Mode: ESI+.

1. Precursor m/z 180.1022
91.0559 <6> 103.0505 <6> 105.0680 <5> 118.0641 <14> 119.0730 <66> [C8H9N+•] 120.0752 <4> 134.0963 <100> [C9H12N+ loss of CH2O2] 135.0996 <7>
136.0724 <4> 137.0615 <4>
-> The ion is C10H14NO2+. Another ion of the same compound would help confirm this. RT 34 s.

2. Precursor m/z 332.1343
85.0283 <7> [C4H5O2+] 97.0295 <5> 105.0339 <28> [C7H5O+] 127.0397 <5> [C6H7O3+] 149.0594 <100> [C9H9O2+ loss of C5H13NO6] 150.0595 <5> 169.0502 <10> [C8H9O4+ loss of C6H13NO4]
-> Precursor ion composition C14H22NO8+; no structure assigned. RT 44 s.

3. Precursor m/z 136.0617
92.0248 <13> [C4H2N3+ loss of CH4N2] 94.0392 <6> [C4H4N3+ loss of CH2N2] 109.0516 <4> 119.0351 <100> [C5H3N4+ loss of NH3] 120.0371 <8> 136.0618 <61> [C5H6N5+ (precursor)]
-> The ion is C5H6N5+. RT 65 s.

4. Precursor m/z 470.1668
130.0659 <100> [C9H8N+] 131.0697 <6> 144.0812 <17> [C10H10N+] 146.0604 <4> [C9H8NO+] 172.0759 <48> [C11H10NO+] 176.0712 <7> [C10H10NO2+] 208.0748 <4> 226.0896 <11>
244.0977 <7> [C14H14NO3+] 262.1085 <6>
-> C21H28NO11+; most likely C21H27NO11 as [M+H]+. No structure assigned. RT 81 s.
Candidates for C21H27NO11 [M+H]+, with the chance of each: 9% O=C(Cc1cn(C2OC(CO)C(O)C2O)c2ccccc12)OCC1OC(O)C(O)C(O)C1O (in silico); 4% O=C(O)Cc1cn(C2OCC(O)C(O)C2OC2OC(CO)C(O)C(O)C2O)c2ccccc12; 3% O=C(Cc1cn(C2OC(CO)C(O)C2O)c2ccccc12)OC1OC(CO)C(O)C(O)C1O (in silico); 84% none of these

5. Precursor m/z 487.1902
130.0656 <100> [C9H8N+] 131.0671 <11> 144.0786 <4> 172.0768 <28> [C11H10NO+] 226.0883 <6>
-> C21H31N2O11+; most likely C21H27NO11 as [M+NH4]+. No structure assigned. RT 83 s.

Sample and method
Source given for the study: food metagenome
MS platform: maXis
Material: food and beverage
Extract: ethanol
Method: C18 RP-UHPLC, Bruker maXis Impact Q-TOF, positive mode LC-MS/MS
Data set: Global Foodomics dataset 3500
MassIVE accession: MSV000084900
